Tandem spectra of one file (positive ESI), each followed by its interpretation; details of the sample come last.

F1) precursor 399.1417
Top (50-100%) | 399.142 [precursor]
High (20-50%) | 297.075 [C17H13O5+]
Mid (5-20%) | 233.080 [C11H14NaO4+] / 315.086 [C17H15O6+ (loss of C3H9NaO)] / 386.102 / 397.191 / 397.276
Low (0-5%) | 133.100 [C10H13+] / 175.112 [C12H15O+] / 298.080
Interpretation: Ion formula C20H24NaO7+; adduct and structure open. Estimated probability 0.96. tR 380 s.
Chance of each structure for C20H24O7 [M+Na]+: 0.13 Budlein A isolvalerate, C=C1C(=O)OC2C=C(CO)C3=CC(=O)C(C)(CC(OC(=O)CC(C)C)C12)O3 | 0.03 C=C1C(=O)OC2C=C(CO)C3=CC(=O)C(C)(CC(OC(=O)C(C)CC)C12)O3 | 0.03 C=C1C2=CC(=O)C(C)(CC(OC(=O)CC(C)C)C3C(=C)C(=O)OC3C1O)O2 | 0.81 none of these

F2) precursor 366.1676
Top (50-100%) | 366.168 [precursor]
High (20-50%) | 242.118 [C15H16NO2+]
Mid (5-20%) | 210.092 [C14H12NO+] / 212.071 [C13H10NO2+] / 243.120 / 264.102 [C17H14NO2+]
Low (0-5%) | 192.079 [C12H11NNa+] / 211.093 / 212.109 / 227.094
Interpretation: C20H25NNaO4+; most likely C20H25NO4 as [M+Na]+. No structure assigned. Estimated probability 0.91. tR 384 s.

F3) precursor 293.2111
Top (50-100%) | 275.201 [C18H27O2+ (loss of H2O)]
High (20-50%) | 276.205 / 293.211 [precursor]
Mid (5-20%) | 119.085 [C9H11+] / 131.085 [C10H11+] / 133.101 [C10H13+] / 147.116 [C11H15+] / 151.112 [C10H15O+] / 251.067 / 257.191 [C18H25O+ (loss of 2 H2O)]
Interpretation: C18H29O3+; most likely C18H28O3 as [M+H]+. No structure assigned. Estimated probability 0.83. tR 384 s.
Chance of each structure for C18H28O3 [M+H]+: 0.11 10-OPDA, CCC=CCC1C=CC(=O)C1CCCCCCCC(=O)O | 0.11 8-[3-oxo-2-[(E)-pent-2-enyl]cyclopenten-1-yl]octanoic acid, CCC=CCC1=C(CCCCCCCC(=O)O)CCC1=O | 0.78 none of these

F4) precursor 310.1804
Top (50-100%) | 105.034 [C7H5O+] / 121.065 [C8H9O+] / 242.119 [C15H16NO2+ (loss of C5H8)]
Mid (5-20%) | 106.037 / 122.068 / 189.128 [C13H17O+] / 243.121 / 294.280 / 310.180 [precursor]
Low (0-5%) | 77.038
Interpretation: Ion formula C20H24NO2+; adduct and structure open. Estimated probability 1.00. tR 391 s.

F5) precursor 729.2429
Top (50-100%) | 376.117 [C20H19NNaO5+]
High (20-50%) | 377.120
Mid (5-20%) | 354.133 [C20H20NO5+]
Low (0-5%) | 355.135 / 378.121 / 394.130
Interpretation: Ion formula C40H38N2NaO10+; adduct and structure open. Estimated probability 0.92. tR 391 s.

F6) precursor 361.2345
Top (50-100%) | 259.168 [C15H24NaO2+] / 361.235 [precursor]
High (20-50%) | 161.133 [C12H17+]
Mid (5-20%) | 81.031 [C3H6NaO+] / 105.070 [C8H9+] / 121.101 [C9H13+] / 125.057 [C5H10NaO2+] / 159.117 [C12H15+] / 201.127 / 260.170
Interpretation: C20H34NaO4+; most likely C20H34O4 as [M+Na]+. No structure assigned. Estimated probability 0.96. tR 397 s.

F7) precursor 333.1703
Top (50-100%) | 189.055 [C11H9O3+]
High (20-50%) | 231.102 [C14H15O3+]
Mid (5-20%) | 131.049 [C9H7O+] / 190.060
Low (0-5%) | 159.044 / 232.106
Interpretation: Ion formula C19H25O5+; adduct and structure open. Estimated probability 1.00. tR 417 s.

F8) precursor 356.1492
Top (50-100%) | 134.060 [C8H8NO+]
High (20-50%) | 152.071 [C8H10NO2+] / 218.118 [C13H16NO2+] / 354.134 / 356.151 [precursor]
Mid (5-20%) | 135.063 / 161.097 [C11H13O+] / 179.034 [C9H7O4+] / 205.087 [C12H13O3+] / 324.089
Interpretation: C20H22NO5+; most likely C20H21NO5 as [M+H]+. No structure assigned. Estimated probability 0.91. tR 422 s.

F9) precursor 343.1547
Top (50-100%) | 189.055 [C11H9O3+] / 241.086 [C15H13O3+] / 259.097 [C15H15O4+ (loss of C5H8O)]
Mid (5-20%) | 182.072 [C13H10O+•] / 198.067 [C13H10O2+•] / 213.089 / 226.063 [C14H10O3+•] / 242.091 / 260.104 [C15H16O4+•] / 285.093
Interpretation: Ion formula C20H23O5+; adduct and structure open. Estimated probability 1.00. tR 423 s.
Chance of each structure for C20H24O6 [M+H-H2O]+: 0.07 COc1ccc2ccc(=O)oc2c1C=CC(CO)COC(=O)CC(C)C | 0.04 C=C(COC(=O)CC(C)C)C(O)Cc1c(OC)ccc2ccc(=O)oc12 (in silico) | 0.04 Casegravol isovalerate, COc1ccc2ccc(=O)oc2c1C=CC(C)(O)COC(=O)CC(C)C | 0.85 none of these

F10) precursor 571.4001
Top (50-100%) | 571.400 [precursor]
High (20-50%) | 363.268 [C26H35O+] / 381.277 / 451.321 [C30H43O3+] / 469.336 / 483.346 [C31H47O4+ (loss of C4H8O2)] / 553.392
Mid (5-20%) | 121.101 [C9H13+] / 145.101 [C11H13+] / 433.311
Interpretation: Ion formula C35H55O6+; adduct and structure open. Estimated probability 0.99. tR 434 s.

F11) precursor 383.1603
Top (50-100%) | 134.060 [C8H8NO+]
High (20-50%) | 218.118 [C13H16NO2+]
Mid (5-20%) | 135.064 / 152.072 / 161.096 [C11H13O+] / 187.076 [C12H11O2+] / 219.121 / 232.098 [C13H14NO3+] / 383.160 [precursor]
Low (0-5%) | 145.065 [C10H9O+]
Interpretation: C21H23N2O5+; most likely C21H22N2O5 as [M+H]+. No structure assigned. Estimated probability 0.95. tR 434 s.

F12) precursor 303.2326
Top (50-100%) | 201.165 [C15H21+]
High (20-50%) | 145.102 [C11H13+] / 159.117 [C12H15+] / 203.179 [C15H23+]
Mid (5-20%) | 119.086 [C9H11+] / 131.086 [C10H11+] / 147.117 [C11H15+] / 202.168 / 262.076 / 289.091
Interpretation: Ion formula C20H31O2+; adduct and structure open. Estimated probability 1.00. tR 468 s.

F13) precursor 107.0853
Top (50-100%) | 107.085 [precursor]
High (20-50%) | 79.054 [C6H7+ (loss of C2H4)]
Mid (5-20%) | 91.054 [C7H7+ (loss of CH4)] / 105.070
Low (0-5%) | 77.037 / 80.057 / 81.032 / 81.070 / 95.051
Interpretation: Ion formula C8H11+; adduct and structure open. Possibly formed in the source. Estimated probability 1.00. tR 475 s.

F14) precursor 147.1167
Top (50-100%) | 147.117 [precursor]
High (20-50%) | 105.069 [C8H9+ (loss of C3H6)]
Mid (5-20%) | 117.070 [C9H9+ (loss of C2H6)] / 119.086 [C9H11+ (loss of C2H4)]
Low (0-5%) | 91.055 [C7H7+ (loss of C4H8)] / 107.084 / 119.056 / 131.085 / 132.092 / 145.102
Interpretation: Ion formula C11H15+; adduct and structure open. Estimated probability 1.00. tR 475 s.

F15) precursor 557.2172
Top (50-100%) | 203.071 [C12H11O3+] / 245.081 [C14H13O4+] / 257.081 [C15H13O4+] / 313.145 [C19H21O4+]
Mid (5-20%) | 175.039 [C10H7O3+] / 187.039 [C11H7O3+] / 204.075 / 246.084 / 258.085 / 314.148
Interpretation: C33H33O8+; most likely C33H32O8 as [M+H]+. No structure assigned. Likely class: Coumarins and derivatives. Estimated probability 0.97. tR 480 s.
Chance of each structure for C33H32O8 [M+H]+: 0.19 C=CC(C)(C)c1c2c(c(OC3c4c(ccc5ccc(=O)oc45)OC(C)(C)C3O)c3ccc(=O)oc13)C=CC(C)(C)O2 | 0.81 none of these

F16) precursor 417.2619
Top (50-100%) | 417.263 [precursor]
Mid (5-20%) | 343.227 [C22H31O3+ (loss of CH7NaO2)]
Low (0-5%) | 119.086 [C9H11+] / 125.059 [C7H9O2+] / 145.102 / 159.117 [C12H15+] / 161.134 / 189.053 [C9H10NaO3+] / 201.164 [C15H21+] / 344.227
Interpretation: C23H38NaO5+; most likely C23H38O5 as [M+Na]+. No structure assigned. Likely class: Prenol lipids. Estimated probability 0.94. tR 489 s.

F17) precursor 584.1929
Top (50-100%) | 274.071 [C14H12NO5+] / 584.196
High (20-50%) | 244.062 / 272.056 [C14H10NO5+] / 273.064 [C14H11NO5+•]
Mid (5-20%) | 257.083 [C18H11NO+•] / 271.097 [C16H15O4+] / 275.073 / 313.145 [C19H21O4+] / 327.159 [C20H23O4+]
Interpretation: Ion formula C33H30NO9+; adduct and structure open. Estimated probability 0.92. tR 492 s.

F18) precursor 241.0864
Top (50-100%) | 175.040 [C10H7O3+ (loss of C5H6)] / 241.087 [precursor]
High (20-50%) | 189.054 [C11H9O3+ (loss of C4H4)]
Mid (5-20%) | 131.050 [C9H7O+] / 147.043 [C9H7O2+ (loss of C6H6O)] / 159.044 [C10H7O2+ (loss of C5H6O)] / 171.045 [C11H7O2+ (loss of C4H6O)] / 173.060 [C11H9O2+ (loss of C4H4O)] / 187.041 / 199.039 [C12H7O3+ (loss of C3H6)]
Interpretation: Ion formula C15H13O3+; adduct and structure open. Estimated probability 0.99. tR 497 s.

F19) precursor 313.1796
Top (50-100%) | 189.055 [C11H9O3+] / 257.118 [C16H17O3+ (loss of C4H8)] / 313.181 [precursor]
High (20-50%) | 215.070 [C13H11O3+ (loss of C7H14)]
Mid (5-20%) | 161.059 [C10H9O2+] / 173.059 [C11H9O2+] / 190.058 / 201.054 / 258.121 / 311.261
Interpretation: C20H25O3+; most likely C20H24O3 as [M+H]+. No structure assigned. Estimated probability 0.95. tR 505 s.

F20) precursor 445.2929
Top (50-100%) | 285.184 [C17H26NaO2+] / 343.225 [C20H32NaO3+] / 403.189 / 445.294 [precursor]
High (20-50%) | 81.032 [C3H6NaO+] / 125.057 [C5H10NaO2+] / 241.157 [C15H22NaO+]
Mid (5-20%) | 161.132 [C12H17+] / 344.227 / 404.191
Interpretation: C25H42NaO5+; most likely C25H42O5 as [M+Na]+. No structure assigned. Estimated probability 0.93. tR 513 s.

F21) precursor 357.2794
Top (50-100%) | 93.070 [C7H9+] / 133.101 [C10H13+] / 147.117 [C11H15+] / 151.112 [C10H15O+] / 165.128 [C11H17O+] / 173.132 [C13H17+] / 339.269 [C24H35O+ (loss of H2O)]
High (20-50%) | 113.096 [C7H13O+] / 119.086 [C9H11+] / 161.133 [C12H17+]
Interpretation: Ion formula C24H37O2+; adduct and structure open. Estimated probability 1.00. tR 518 s.

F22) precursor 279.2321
Top (50-100%) | 81.069 [C6H9+] / 279.233 [precursor]
High (20-50%) | 95.086 [C7H11+] / 109.101 [C8H13+] / 123.117 [C9H15+]
Mid (5-20%) | 96.089 / 97.102 [C7H13+] / 133.101 [C10H13+] / 187.146 / 195.137 [C12H19O2+ (loss of C6H12)]
Interpretation: Ion formula C18H31O2+; adduct and structure open. Estimated probability 1.00. tR 532 s.

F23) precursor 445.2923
Top (50-100%) | 445.294 [precursor]
High (20-50%) | 343.226 [C22H31O3+]
Mid (5-20%) | 161.131 / 181.084 [C8H14NaO3+] / 344.228 / 403.189
Low (0-5%) | 125.057 [C5H10NaO2+] / 183.040 / 335.123 / 443.222
Interpretation: C25H42NaO5+; most likely C25H42O5 as [M+Na]+. No structure assigned. Estimated probability 0.94. tR 547 s.

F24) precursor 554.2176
Top (50-100%) | 554.218 [precursor]
High (20-50%) | 310.107 / 338.102
Mid (5-20%) | 339.103
Low (0-5%) | 267.054 / 280.060 / 311.112 / 340.112 / 536.208 [C26H27FN7O5+ (loss of H2O)] / 551.267
Interpretation: Best formula C26H28FN7O6 as [M+H]+; not identified further. tR 548 s.

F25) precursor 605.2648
Top (50-100%) | 310.107 / 338.103 / 605.263 [precursor]
High (20-50%) | 311.107 / 345.240 / 379.269 / 587.251 [C30H32FN8O4+ (loss of H2O)]
Mid (5-20%) | 213.052 [C9H5N6O+] / 280.061 / 339.103
Interpretation: Level 4: C30H33FN8O5 | [M+H]+. tR 575 s.

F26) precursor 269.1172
Top (50-100%) | 189.055 [C11H9O3+ (loss of C6H8)] / 269.118 [precursor]
High (20-50%) | 131.049 [C9H7O+]
Mid (5-20%) | 190.059 / 199.038 [C12H7O3+ (loss of C5H10)] / 203.070 [C12H11O3+ (loss of C5H6)]
Low (0-5%) | 132.052 / 159.045 [C10H7O2+] / 165.070 / 175.038
Interpretation: Ion formula C17H17O3+; adduct and structure open. Estimated probability 0.98. tR 590 s.

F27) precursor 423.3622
Top (50-100%) | 423.364 [precursor]
High (20-50%) | 109.101 [C8H13+] / 121.102 [C9H13+] / 177.164 [C13H21+] / 191.179 [C14H23+] / 245.191 [C17H25O+] / 285.221 [C20H29O+]
Mid (5-20%) | 81.071 [C6H9+] / 95.084 / 177.132
Interpretation: Ion formula probably C30H47O+. Estimated probability 0.82. tR 631 s.

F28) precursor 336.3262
Top (50-100%) | 319.299 [C22H39O+ (loss of NH3)] / 336.327 [precursor]
High (20-50%) | 81.069 [C6H9+] / 83.085 [C6H11+] / 95.085 [C7H11+] / 133.102 [C10H13+] / 301.289 [C22H37+ (loss of H2O + NH3)] / 320.307
Mid (5-20%) | 123.121 / 137.133 [C10H17+]
Interpretation: Ion formula C22H42NO+; adduct and structure open. Estimated probability 0.98. tR 635 s.

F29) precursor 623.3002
Top (50-100%) | 245.082 [C14H13O4+] / 313.143 [C19H21O4+] / 555.238 [C34H35O7+ (loss of C5H8)]
High (20-50%) | 257.081 [C15H13O4+] / 556.237
Mid (5-20%) | 243.101 [C15H15O3+] / 314.148 / 431.115 / 621.351 / 623.301 [precursor]
Interpretation: C39H43O7+; most likely C39H42O7 as [M+H]+. No structure assigned. Estimated probability 0.93. tR 651 s.

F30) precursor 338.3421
Top (50-100%) | 338.343 [precursor]
High (20-50%) | 321.316 [C22H41O+ (loss of NH3)]
Mid (5-20%) | 83.085 [C6H11+] / 97.102 [C7H13+] / 303.305 [C22H39+ (loss of H2O + NH3)]
Low (0-5%) | 95.086 [C7H11+] / 111.117 [C8H15+] / 114.092 [C6H12NO+] / 149.132 [C11H17+] / 322.320
Interpretation: FA 22:1 amide, C22H43NO, [M+H]+ (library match). tR 675 s.

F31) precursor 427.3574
Top (50-100%) | 427.358 [precursor]
Mid (5-20%) | 81.070 [C6H9+] / 83.086 [C6H11+]
Low (0-5%) | 107.085 [C8H11+] / 145.101 [C11H13+] / 149.132 [C11H17+] / 271.201 / 409.347 [C29H45O+ (loss of H2O)] / 425.214 / 425.377
Interpretation: Ion formula C29H47O2+; adduct and structure open. Estimated probability 0.99. tR 675 s.
Chance of each structure for C29H46O2 [M+H]+: 0.20 7-Oxostigmasterol, CCC(C=CC(C)C1CCC2C3C(=O)C=C4CC(O)CCC4(C)C3CCC12C)C(C)C | 0.07 CCC(C)=C(C)CCC(C)C1CCC2C3C(=O)C=C4CC(O)CCC4(C)C3CCC12C | 0.06 CC(CCC(C)C1CCC2C3C(=O)C=C4CC(O)CCC4(C)C3CCC12C)C1CC1C | 0.06 C=C(C)C(CC)CCC(C)C1CCC2C3C(=O)C=C4CC(O)CCC4(C)C3CCC12C | 0.61 none of these

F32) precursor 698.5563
Top (50-100%) | 262.253 [C18H32N+]
High (20-50%) | 263.257 / 518.493 [C34H64NO2+] / 680.547 [C40H74NO7+ (loss of H2O)] / 681.550
Mid (5-20%) | 250.253 [C17H32N+] / 280.263 [C18H34NO+] / 500.484 [C34H62NO+] / 519.495
Low (0-5%) | 682.548
Interpretation: C40H76NO8+; most likely C40H75NO8 as [M+H]+. No structure assigned. Likely class: Sphingolipids. Estimated probability 0.98. tR 711 s.

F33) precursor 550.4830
Top (50-100%) | 260.238 [C18H30N+] / 532.473 [C34H62NO3+ (loss of H2O)]
High (20-50%) | 533.478
Mid (5-20%) | 231.214 / 248.241 / 261.241 / 278.249 [C18H32NO+] / 502.465 / 514.462 [C34H60NO2+ (loss of 2 H2O)] / 515.459
Interpretation: C34H64NO4+; most likely C34H63NO4 as [M+H]+. No structure assigned. Likely class: Fatty Acyls. Estimated probability 0.99. tR 719 s.

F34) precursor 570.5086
Top (50-100%) | 552.501 [C34H66NO4+ (loss of H2O)] / 570.508 [precursor]
High (20-50%) | 262.253 [C18H32N+] / 280.263 [C18H34NO+] / 345.240 / 553.506
Mid (5-20%) | 133.101 [C10H13+] / 243.168 / 298.273 / 534.488 [C34H64NO3+ (loss of 2 H2O)]
Interpretation: C34H68NO5+; most likely C34H67NO5 as [M+H]+. No structure assigned. Estimated probability 0.97. tR 726 s.

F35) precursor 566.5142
Top (50-100%) | 276.270 [C19H34N+] / 282.280 [C18H36NO+] / 310.311 [C20H40NO+] / 548.506 [C35H66NO3+ (loss of H2O)]
High (20-50%) | 530.496 [C35H64NO2+ (loss of 2 H2O)] / 549.506
Mid (5-20%) | 264.269 [C18H34N+] / 277.271 / 294.281 [C19H36NO+] / 299.308
Interpretation: C35H68NO4+; most likely C35H67NO4 as [M+H]+. No structure assigned. Estimated probability 0.99. tR 764 s.

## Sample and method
Source: Citrus sinensis
MS platform: maXis 4G
Study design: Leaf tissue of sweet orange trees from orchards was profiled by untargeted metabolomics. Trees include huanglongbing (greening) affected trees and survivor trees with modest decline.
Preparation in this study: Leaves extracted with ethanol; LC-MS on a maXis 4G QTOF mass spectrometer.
Run details: extract: ethanol; method: maXis 4G LC-MS; material: leaf
Data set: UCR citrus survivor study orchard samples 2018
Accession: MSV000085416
